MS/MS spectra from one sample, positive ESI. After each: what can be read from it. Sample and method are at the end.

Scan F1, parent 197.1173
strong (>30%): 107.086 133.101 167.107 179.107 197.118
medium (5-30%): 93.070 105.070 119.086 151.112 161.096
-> Composition C11H17O3+; not identified further. (p = 1.00). Elutes at 132 s.
Fragment ions: 93.070 C7H9+ | 105.070 C8H9+ (C3H8O3 lost) | 107.086 C8H11+ (C3H6O3 lost) | 119.086 C9H11+ (C2H6O3 lost) | 133.101 C10H13+ (CH2O2 + H2O lost) | 151.112 C10H15O+ (CH2O2 lost) | 161.096 C11H13O+ (2 H2O lost) | 167.107 C10H15O2+ (CH2O lost) | 179.107 C11H15O2+ (H2O lost) | 197.118 C11H17O3+ precursor

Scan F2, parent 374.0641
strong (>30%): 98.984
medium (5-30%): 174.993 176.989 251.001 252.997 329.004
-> Unknown. Elutes at 276 s.

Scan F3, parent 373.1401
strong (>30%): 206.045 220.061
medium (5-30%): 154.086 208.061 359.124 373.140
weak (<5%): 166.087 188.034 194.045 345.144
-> Best ion formula, uncertain: C19H21N2O6+. (p = 0.83). Elutes at 162 s.
Fragment ions: 154.086 C8H12NO2+ | 206.045 C10H8NO4+ | 208.061 C10H10NO4+ | 220.061 C11H10NO4+ | 359.124 C18H19N2O6+ (CH2 lost) | 373.140 C19H21N2O6+ precursor

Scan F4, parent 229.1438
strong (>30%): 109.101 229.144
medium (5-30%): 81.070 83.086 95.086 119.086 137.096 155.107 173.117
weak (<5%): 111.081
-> Ion C12H21O4+, likely [M+H]+ of C12H20O4; structure open. (p = 0.92). Elutes at 160 s.
Fragment ions: 81.070 C6H9+ | 83.086 C6H11+ | 95.086 C7H11+ | 109.101 C8H13+ | 111.081 C7H11O+ | 119.086 C9H11+ | 137.096 C9H13O+ (C3H8O3 lost) | 155.107 C9H15O2+ (C3H6O2 lost) | 173.117 C9H17O3+ (C3H4O lost) | 229.144 C12H21O4+ precursor

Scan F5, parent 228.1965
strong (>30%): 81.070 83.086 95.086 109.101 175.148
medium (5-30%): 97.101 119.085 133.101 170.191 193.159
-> Composition C13H26NO2+; not identified further. (p = 1.00). Elutes at 239 s.
Fragment ions: 81.070 C6H9+ | 83.086 C6H11+ | 95.086 C7H11+ | 97.101 C7H13+ | 109.101 C8H13+ | 119.085 C9H11+ | 133.101 C10H13+ (C3H13NO2 lost) | 170.191 C11H24N+ (C2H2O2 lost) | 175.148 C13H19+ (2 H2O + NH3 lost) | 193.159 C13H21O+ (H2O + NH3 lost)

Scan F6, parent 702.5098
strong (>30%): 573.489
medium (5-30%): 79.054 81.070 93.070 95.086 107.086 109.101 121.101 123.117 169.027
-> Composition C38H73NO8P+; not identified further. (p = 0.99). Elutes at 289 s.
Fragment ions: 79.054 C6H7+ | 81.070 C6H9+ | 93.070 C7H9+ | 95.086 C7H11+ | 107.086 C8H11+ | 109.101 C8H13+ | 121.101 C9H13+ | 123.117 C9H15+ | 169.027 C4H10O5P+ | 573.489 C37H65O4+

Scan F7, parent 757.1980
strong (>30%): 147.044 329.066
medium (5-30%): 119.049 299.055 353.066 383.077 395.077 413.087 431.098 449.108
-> Isoorientin 2''-[p-coumaroyl-(->6)-glucoside], O=C(C=Cc1ccc(O)cc1)OCC1OC(OC2C(c3c(O)cc4oc(-c5ccc(O)c(O)c5)cc(=O)c4c3O)OC(CO)C(O)C2O)C(O)C(O)C1O or a close isomer (C36H36O18, [M+H]+). Likely class: Flavonoids. (p = 0.99). Elutes at 146 s.
Candidates for C36H36O18 [M+H]+, with the chance of each: 0.10 Isoorientin 2''-[p-coumaroyl-(->6)-glucoside], O=C(C=Cc1ccc(O)cc1)OCC1OC(OC2C(c3c(O)cc4oc(-c5ccc(O)c(O)c5)cc(=O)c4c3O)OC(CO)C(O)C2O)C(O)C(O)C1O | 0.07 O=C(C=Cc1ccc(O)cc1)OCC1OC(Oc2cc3oc(-c4ccc(O)c(O)c4)cc(=O)c3c(O)c2C2OC(CO)C(O)C(O)C2O)C(O)C(O)C1O (in silico) | 0.83 not listed
Fragment ions: 119.049 C8H7O+ | 147.044 C9H7O2+ | 299.055 C16H11O6+ | 329.066 C17H13O7+ | 353.066 C19H13O7+ | 383.077 C20H15O8+ | 395.077 C21H15O8+ | 413.087 C21H17O9+ | 431.098 C21H19O10+ | 449.108 C21H21O11+

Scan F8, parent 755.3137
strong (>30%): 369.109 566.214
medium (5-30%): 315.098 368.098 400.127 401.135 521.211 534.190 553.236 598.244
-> Unknown. Elutes at 178 s.

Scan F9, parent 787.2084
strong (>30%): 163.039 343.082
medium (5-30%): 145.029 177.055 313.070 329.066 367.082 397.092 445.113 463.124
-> Ion C37H39O19+, likely [M+H]+ of C37H38O19; structure open. (p = 0.99). Elutes at 151 s.
Candidates for C37H38O19 [M+H]+, with the chance of each: 0.09 COc1cc(-c2cc(=O)c3c(O)c(C4OC(CO)C(O)C(O)C4OC4OC(COC(=O)C=Cc5ccc(O)c(O)c5)C(O)C(O)C4O)c(O)cc3o2)ccc1O (in silico) | 0.06 COc1cc2oc(-c3ccc(O)c(O)c3)cc(=O)c2c(O)c1C1OC(CO)C(O)C(O)C1OC1OC(COC(=O)C=Cc2ccc(O)c(O)c2)C(O)C(O)C1O (in silico) | 0.85 not listed
Fragment ions: 145.029 C9H5O2+ | 163.039 C9H7O3+ | 177.055 C10H9O3+ | 313.070 C17H13O6+ | 329.066 C17H13O7+ | 343.082 C18H15O7+ | 367.082 C20H15O7+ | 397.092 C21H17O8+ | 445.113 C22H21O10+ | 463.124 C22H23O11+

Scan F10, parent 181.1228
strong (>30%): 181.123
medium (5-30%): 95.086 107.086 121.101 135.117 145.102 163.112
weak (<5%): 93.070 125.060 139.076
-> Putatively Dihydroactinidiolide (C11H16O2, [M+H]+): CC1(C)CCCC2(C)OC(=O)C=C12. Elutes at 229 s.
Fragment ions: 93.070 C7H9+ (C4H8O2 lost) | 95.086 C7H11+ (C4H6O2 lost) | 107.086 C8H11+ (C3H6O2 lost) | 121.101 C9H13+ (C2H4O2 lost) | 125.060 C7H9O2+ (C4H8 lost) | 135.117 C10H15+ (CH2O2 lost) | 139.076 C8H11O2+ (C3H6 lost) | 145.102 C11H13+ (2 H2O lost) | 163.112 C11H15O+ (H2O lost) | 181.123 C11H17O2+ precursor

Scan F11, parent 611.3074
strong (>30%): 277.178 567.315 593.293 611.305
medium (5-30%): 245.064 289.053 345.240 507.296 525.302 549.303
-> Ion C29H48NaO12+, likely [M+Na]+ of C29H48O12; structure open. Likely class: Prenol lipids. (p = 0.98). Elutes at 201 s.
Fragment ions: 245.064 C8H14NaO7+ | 277.178 C15H26NaO3+ | 289.053 C9H14NaO9+ | 345.240 C20H34NaO3+ | 525.302 C26H46NaO9+ (C3H2O3 lost) | 549.303 C28H46NaO9+ (CH2O3 lost) | 567.315 C28H48NaO10+ (CO2 lost) | 593.293 C29H46NaO11+ (H2O lost) | 611.305 C29H48NaO12+ precursor

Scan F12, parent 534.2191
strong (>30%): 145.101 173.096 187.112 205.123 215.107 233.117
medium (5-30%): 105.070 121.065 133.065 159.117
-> Ion C23H36NO13+, likely [M+NH4]+ of C23H32O13; structure open. (p = 1.00). Elutes at 171 s.
Fragment ions: 105.070 C8H9+ | 121.065 C8H9O+ | 133.065 C9H9O+ | 145.101 C11H13+ | 159.117 C12H15+ | 173.096 C12H13O+ | 187.112 C13H15O+ | 205.123 C13H17O2+ | 215.107 C14H15O2+ | 233.117 C14H17O3+

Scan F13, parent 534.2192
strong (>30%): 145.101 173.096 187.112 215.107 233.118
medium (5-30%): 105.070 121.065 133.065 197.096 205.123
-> Ion C23H36NO13+, likely [M+NH4]+ of C23H32O13; structure open. (p = 1.00). Elutes at 177 s.
Fragment ions: 105.070 C8H9+ | 121.065 C8H9O+ | 133.065 C9H9O+ | 145.101 C11H13+ | 173.096 C12H13O+ | 187.112 C13H15O+ | 197.096 C14H13O+ | 205.123 C13H17O2+ | 215.107 C14H15O2+ | 233.118 C14H17O3+

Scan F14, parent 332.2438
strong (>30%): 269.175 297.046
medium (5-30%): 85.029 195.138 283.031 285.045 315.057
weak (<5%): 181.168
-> Not annotated. Elutes at 209 s.

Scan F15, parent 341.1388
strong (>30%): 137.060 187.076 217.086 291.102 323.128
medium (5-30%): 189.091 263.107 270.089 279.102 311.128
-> Composition C20H21O5+; not identified further. (p = 1.00). Elutes at 128 s.
Fragment ions: 137.060 C8H9O2+ | 187.076 C12H11O2+ | 189.091 C12H13O2+ | 217.086 C13H13O3+ | 263.107 C18H15O2+ (C2H6O3 lost) | 270.089 C16H14O4+• | 279.102 C18H15O3+ (C2H6O2 lost) | 291.102 C19H15O3+ (CH6O2 lost) | 311.128 C19H19O4+ (CH2O lost) | 323.128 C20H19O4+ (H2O lost)

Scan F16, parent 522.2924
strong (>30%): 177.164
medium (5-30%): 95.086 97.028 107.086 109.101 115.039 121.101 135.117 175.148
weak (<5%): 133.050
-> Ion C24H44NO11+, likely [M+NH4]+ of C24H40O11; structure open. (p = 0.99). Elutes at 176 s.
Fragment ions: 95.086 C7H11+ | 97.028 C5H5O2+ | 107.086 C8H11+ | 109.101 C8H13+ | 115.039 C5H7O3+ | 121.101 C9H13+ | 133.050 C5H9O4+ | 135.117 C10H15+ | 175.148 C13H19+ | 177.164 C13H21+

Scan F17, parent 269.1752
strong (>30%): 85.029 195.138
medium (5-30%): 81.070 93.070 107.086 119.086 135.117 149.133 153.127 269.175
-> Composition C15H25O4+; not identified further. (p = 0.99). Elutes at 209 s.
Fragment ions: 81.070 C6H9+ | 85.029 C4H5O2+ | 93.070 C7H9+ | 107.086 C8H11+ | 119.086 C9H11+ | 135.117 C10H15+ | 149.133 C11H17+ | 153.127 C10H17O+ | 195.138 C12H19O2+ (C3H6O2 lost) | 269.175 C15H25O4+ precursor

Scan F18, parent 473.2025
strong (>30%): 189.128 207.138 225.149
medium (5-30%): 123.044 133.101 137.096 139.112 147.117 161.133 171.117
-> Ion C22H33O11+, likely [M+H]+ of C22H32O11; structure open. (p = 0.95). Elutes at 151 s.
Fragment ions: 123.044 C7H7O2+ | 133.101 C10H13+ | 137.096 C9H13O+ | 139.112 C9H15O+ | 147.117 C11H15+ | 161.133 C12H17+ | 171.117 C13H15+ | 189.128 C13H17O+ | 207.138 C13H19O2+ | 225.149 C13H21O3+

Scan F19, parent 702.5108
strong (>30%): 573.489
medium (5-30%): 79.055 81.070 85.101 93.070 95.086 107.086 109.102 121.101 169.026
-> Composition C38H73NO8P+; not identified further. (p = 0.99). Elutes at 294 s.
Fragment ions: 79.055 C6H7+ | 81.070 C6H9+ | 85.101 C6H13+ | 93.070 C7H9+ | 95.086 C7H11+ | 107.086 C8H11+ | 109.102 C8H13+ | 121.101 C9H13+ | 169.026 C4H10O5P+ | 573.489 C37H65O4+

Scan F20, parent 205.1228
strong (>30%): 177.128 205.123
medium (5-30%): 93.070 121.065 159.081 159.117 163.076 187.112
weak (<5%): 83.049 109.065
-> Composition C13H17O2+; not identified further. (p = 1.00). Elutes at 168 s.
Fragment ions: 83.049 C5H7O+ | 93.070 C7H9+ | 109.065 C7H9O+ (C6H8O lost) | 121.065 C8H9O+ (C5H8O lost) | 159.081 C11H11O+ (C2H6O lost) | 159.117 C12H15+ (CH2O2 lost) | 163.076 C10H11O2+ (C3H6 lost) | 177.128 C12H17O+ (CO lost) | 187.112 C13H15O+ (H2O lost) | 205.123 C13H17O2+ precursor

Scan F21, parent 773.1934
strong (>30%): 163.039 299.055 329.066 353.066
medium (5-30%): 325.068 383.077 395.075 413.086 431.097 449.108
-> Ion C36H37O19+, likely [M+H]+ of C36H36O19; structure open. (p = 1.00). Elutes at 145 s.
Candidates for C36H36O19 [M+H]+, with the chance of each: 0.14 O=C(C=Cc1ccc(O)c(O)c1)OCC1OC(OC2C(c3c(O)cc4oc(-c5ccc(O)c(O)c5)cc(=O)c4c3O)OC(CO)C(O)C2O)C(O)C(O)C1O (in silico) | 0.06 O=C(C=Cc1ccc(O)c(O)c1)OCC1OC(Oc2cc3oc(-c4ccc(O)c(O)c4)cc(=O)c3c(O)c2C2OC(CO)C(O)C(O)C2O)C(O)C(O)C1O (in silico) | 0.80 not listed
Fragment ions: 163.039 C9H7O3+ | 299.055 C16H11O6+ | 329.066 C17H13O7+ | 353.066 C19H13O7+ | 383.077 C20H15O8+ | 395.075 C21H15O8+ | 413.086 C21H17O9+ | 431.097 C21H19O10+ | 449.108 C21H21O11+

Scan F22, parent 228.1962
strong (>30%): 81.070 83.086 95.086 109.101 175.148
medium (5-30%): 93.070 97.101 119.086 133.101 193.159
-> Composition C13H26NO2+; not identified further. (p = 1.00). Elutes at 249 s.
Fragment ions: 81.070 C6H9+ | 83.086 C6H11+ | 93.070 C7H9+ | 95.086 C7H11+ | 97.101 C7H13+ | 109.101 C8H13+ | 119.086 C9H11+ | 133.101 C10H13+ (C3H13NO2 lost) | 175.148 C13H19+ (2 H2O + NH3 lost) | 193.159 C13H21O+ (H2O + NH3 lost)

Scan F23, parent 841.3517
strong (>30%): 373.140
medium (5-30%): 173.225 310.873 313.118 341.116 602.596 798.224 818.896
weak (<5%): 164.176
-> Unknown. Elutes at 162 s.

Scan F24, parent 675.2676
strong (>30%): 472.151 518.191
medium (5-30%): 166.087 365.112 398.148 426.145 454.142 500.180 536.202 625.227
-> Ion C35H39N4O10+, likely [M+H]+ of C35H38N4O10; structure open. (p = 0.97). Elutes at 191 s.
Fragment ions: 166.087 C9H12NO2+ | 365.112 C20H17N2O5+ | 398.148 C21H22N2O6+• | 426.145 C25H20N3O4+ | 472.151 C26H22N3O6+ | 500.180 C25H28N2O9+• | 518.191 C28H28N3O7+ | 536.202 C28H30N3O8+

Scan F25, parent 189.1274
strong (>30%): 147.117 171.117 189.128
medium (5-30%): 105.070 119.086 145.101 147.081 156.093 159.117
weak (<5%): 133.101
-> Composition C13H17O+; not identified further. (p = 1.00). Elutes at 122 s.
Fragment ions: 105.070 C8H9+ (C5H8O lost) | 119.086 C9H11+ (C4H6O lost) | 133.101 C10H13+ (C3H4O lost) | 145.101 C11H13+ (C2H4O lost) | 147.081 C10H11O+ (C3H6 lost) | 147.117 C11H15+ (C2H2O lost) | 156.093 C12H12+• | 159.117 C12H15+ (CH2O lost) | 171.117 C13H15+ (H2O lost) | 189.128 C13H17O+ precursor

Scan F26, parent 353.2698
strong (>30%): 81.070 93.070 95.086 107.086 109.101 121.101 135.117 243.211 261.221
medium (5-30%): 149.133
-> Composition C21H37O4+; not identified further. (p = 1.00). Elutes at 286 s.
Fragment ions: 81.070 C6H9+ | 93.070 C7H9+ | 95.086 C7H11+ | 107.086 C8H11+ | 109.101 C8H13+ | 121.101 C9H13+ | 135.117 C10H15+ | 149.133 C11H17+ | 243.211 C18H27+ | 261.221 C18H29O+ (C3H8O3 lost)

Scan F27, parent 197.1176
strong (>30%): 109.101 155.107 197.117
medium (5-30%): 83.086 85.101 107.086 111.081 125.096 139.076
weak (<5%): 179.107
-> Composition C11H17O3+; not identified further. (p = 1.00). Elutes at 161 s.
Fragment ions: 83.086 C6H11+ | 85.101 C6H13+ | 107.086 C8H11+ (C3H6O3 lost) | 109.101 C8H13+ (C3H4O3 lost) | 111.081 C7H11O+ (C4H6O2 lost) | 125.096 C8H13O+ (C3H4O2 lost) | 139.076 C8H11O2+ (C3H6O lost) | 155.107 C9H15O2+ (C2H2O lost) | 179.107 C11H15O2+ (H2O lost) | 197.117 C11H17O3+ precursor

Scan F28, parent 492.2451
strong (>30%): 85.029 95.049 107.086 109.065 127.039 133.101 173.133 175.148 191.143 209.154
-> Ion C22H38NO11+, likely [M+NH4]+ of C22H34O11; structure open. (p = 0.96). Elutes at 148 s.
Fragment ions: 85.029 C4H5O2+ | 95.049 C6H7O+ | 107.086 C8H11+ | 109.065 C7H9O+ | 127.039 C6H7O3+ | 133.101 C10H13+ | 173.133 C13H17+ | 175.148 C13H19+ | 191.143 C13H19O+ | 209.154 C13H21O2+

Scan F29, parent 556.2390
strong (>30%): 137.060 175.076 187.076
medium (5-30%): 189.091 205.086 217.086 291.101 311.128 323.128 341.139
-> Level 2: C26H34O12 | [M+NH4]+ | COc1cc(C(O)C2COC(c3ccc(OC4OC(CO)C(O)C(O)C4O)c(OC)c3)C2CO)ccc1O Regioisomers cannot be ruled out by MS2. Elutes at 114 s.
Fragment ions: 137.060 C8H9O2+ | 175.076 C11H11O2+ | 187.076 C12H11O2+ | 189.091 C12H13O2+ | 205.086 C12H13O3+ | 217.086 C13H13O3+ | 291.101 C19H15O3+

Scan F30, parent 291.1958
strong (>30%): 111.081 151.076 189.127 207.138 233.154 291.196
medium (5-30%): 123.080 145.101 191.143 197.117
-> Composition C18H27O3+; not identified further. (p = 0.99). Elutes at 240 s.
Fragment ions: 111.081 C7H11O+ | 123.080 C8H11O+ | 145.101 C11H13+ | 151.076 C9H11O2+ | 189.127 C13H17O+ | 191.143 C13H19O+ | 197.117 C11H17O3+ (C7H10 lost) | 207.138 C13H19O2+ (C5H8O lost) | 233.154 C15H21O2+ (C3H6O lost) | 291.196 C18H27O3+ precursor

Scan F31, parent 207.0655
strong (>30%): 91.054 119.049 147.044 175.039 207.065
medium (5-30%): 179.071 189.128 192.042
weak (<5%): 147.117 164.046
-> [M+H-H2O]+ of Sinapic acid (C11H12O5); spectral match. COc1cc(C=CC(=O)O)cc(OC)c1O. Elutes at 166 s.
Fragment ions: 91.054 C7H7+ benzyl/tropylium | 119.049 C8H7O+ (C3H4O3 lost) | 147.044 C9H7O2+ coumaroyl acylium | 175.039 C10H7O3+ (CH4O lost) | 179.071 C10H11O3+ (CO lost) | 207.065 C11H11O4+ precursor

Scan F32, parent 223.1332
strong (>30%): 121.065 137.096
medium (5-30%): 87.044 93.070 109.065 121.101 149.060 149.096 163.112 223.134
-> Composition C13H19O3+; not identified further. (p = 1.00). Elutes at 139 s.
Fragment ions: 87.044 C4H7O2+ | 93.070 C7H9+ | 109.065 C7H9O+ | 121.065 C8H9O+ | 121.101 C9H13+ | 137.096 C9H13O+ (C4H6O2 lost) | 149.060 C9H9O2+ (C4H10O lost) | 149.096 C10H13O+ (C3H6O2 lost) | 163.112 C11H15O+ (C2H4O2 lost) | 223.134 C13H19O3+ precursor

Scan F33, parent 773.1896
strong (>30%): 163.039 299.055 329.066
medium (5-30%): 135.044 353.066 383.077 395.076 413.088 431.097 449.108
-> Ion C36H37O19+, likely [M+H]+ of C36H36O19; structure open. Likely class: Flavonoids. (p = 1.00). Elutes at 149 s.
Candidates for C36H36O19 [M+H]+, with the chance of each: 0.14 O=C(C=Cc1ccc(O)c(O)c1)OCC1OC(OC2C(c3c(O)cc4oc(-c5ccc(O)c(O)c5)cc(=O)c4c3O)OC(CO)C(O)C2O)C(O)C(O)C1O (in silico) | 0.06 O=C(C=Cc1ccc(O)c(O)c1)OCC1OC(Oc2cc3oc(-c4ccc(O)c(O)c4)cc(=O)c3c(O)c2C2OC(CO)C(O)C(O)C2O)C(O)C(O)C1O (in silico) | 0.80 not listed
Fragment ions: 135.044 C8H7O2+ | 163.039 C9H7O3+ | 299.055 C16H11O6+ | 329.066 C17H13O7+ | 353.066 C19H13O7+ | 383.077 C20H15O8+ | 395.076 C21H15O8+ | 413.088 C21H17O9+ | 431.097 C21H19O10+ | 449.108 C21H21O11+

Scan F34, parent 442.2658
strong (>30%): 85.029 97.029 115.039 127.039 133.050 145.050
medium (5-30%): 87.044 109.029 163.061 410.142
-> 2-octoxy-6-[[(2S,3R,4S,5R)-3,4,5-trihydroxyoxan-2-yl]oxymethyl]oxane-3,4,5-triol, C19H36O10, [M+NH4]+, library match (level 2). SMILES CCCCCCCCOC1OC(COC2OCC(O)C(O)C2O)C(O)C(O)C1O Stereochemistry is not determined. Elutes at 180 s.
Fragment ions: 85.029 C4H5O2+ | 87.044 C4H7O2+ | 97.029 C5H5O2+ | 109.029 C6H5O2+ | 115.039 C5H7O3+ | 127.039 C6H7O3+ | 133.050 C5H9O4+ | 145.050 C6H9O4+ | 163.061 C6H11O5+

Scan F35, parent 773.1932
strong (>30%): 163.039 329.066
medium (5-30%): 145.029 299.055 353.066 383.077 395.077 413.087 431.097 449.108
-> Ion C36H37O19+, likely [M+H]+ of C36H36O19; structure open. Likely class: Flavonoids. (p = 1.00). Elutes at 139 s.
Candidates for C36H36O19 [M+H]+, with the chance of each: 0.14 O=C(C=Cc1ccc(O)c(O)c1)OCC1OC(OC2C(c3c(O)cc4oc(-c5ccc(O)c(O)c5)cc(=O)c4c3O)OC(CO)C(O)C2O)C(O)C(O)C1O (in silico) | 0.06 O=C(C=Cc1ccc(O)c(O)c1)OCC1OC(Oc2cc3oc(-c4ccc(O)c(O)c4)cc(=O)c3c(O)c2C2OC(CO)C(O)C(O)C2O)C(O)C(O)C1O (in silico) | 0.80 not listed
Fragment ions: 145.029 C9H5O2+ | 163.039 C9H7O3+ | 299.055 C16H11O6+ | 329.066 C17H13O7+ | 353.066 C19H13O7+ | 383.077 C20H15O8+ | 395.077 C21H15O8+ | 413.087 C21H17O9+ | 431.097 C21H19O10+ | 449.108 C21H21O11+

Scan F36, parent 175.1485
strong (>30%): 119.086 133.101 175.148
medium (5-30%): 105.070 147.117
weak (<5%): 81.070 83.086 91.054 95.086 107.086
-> Composition C13H19+; not identified further. (p = 1.00). Elutes at 181 s.
Fragment ions: 81.070 C6H9+ (C7H10 lost) | 83.086 C6H11+ (C7H8 lost) | 91.054 C7H7+ (C6H12 lost) | 95.086 C7H11+ (C6H8 lost) | 105.070 C8H9+ (C5H10 lost) | 107.086 C8H11+ (C5H8 lost) | 119.086 C9H11+ (C4H8 lost) | 133.101 C10H13+ (C3H6 lost) | 147.117 C11H15+ (C2H4 lost) | 175.148 C13H19+ precursor

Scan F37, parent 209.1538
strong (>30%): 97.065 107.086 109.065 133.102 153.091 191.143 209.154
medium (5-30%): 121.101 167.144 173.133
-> Composition C13H21O2+; not identified further. (p = 1.00). Elutes at 151 s.
Fragment ions: 97.065 C6H9O+ | 107.086 C8H11+ | 109.065 C7H9O+ | 121.101 C9H13+ (C4H8O2 lost) | 133.102 C10H13+ (C3H8O2 lost) | 153.091 C9H13O2+ (C4H8 lost) | 167.144 C11H19O+ (C2H2O lost) | 173.133 C13H17+ (2 H2O lost) | 191.143 C13H19O+ (H2O lost) | 209.154 C13H21O2+ precursor

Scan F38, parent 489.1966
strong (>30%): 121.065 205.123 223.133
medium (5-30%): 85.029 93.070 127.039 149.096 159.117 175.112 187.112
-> Composition C22H33O12+; not identified further. (p = 0.94). Elutes at 120 s.
Fragment ions: 85.029 C4H5O2+ | 93.070 C7H9+ | 121.065 C8H9O+ | 127.039 C6H7O3+ | 149.096 C10H13O+ | 159.117 C12H15+ | 175.112 C12H15O+ | 187.112 C13H15O+ | 205.123 C13H17O2+ | 223.133 C13H19O3+

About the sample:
Source: Cucumis melo (melon)
Instrument: Q Exactive
Study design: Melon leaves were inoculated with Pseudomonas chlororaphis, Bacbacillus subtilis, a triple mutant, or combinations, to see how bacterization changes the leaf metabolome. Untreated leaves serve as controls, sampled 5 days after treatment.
Treatment: co-inoculation Pseudomonas chlororaphis 1606 + Bacillus subtilis triple mutant
Material: leaves
Time: 5 days
Project: bacterized leaves
Repository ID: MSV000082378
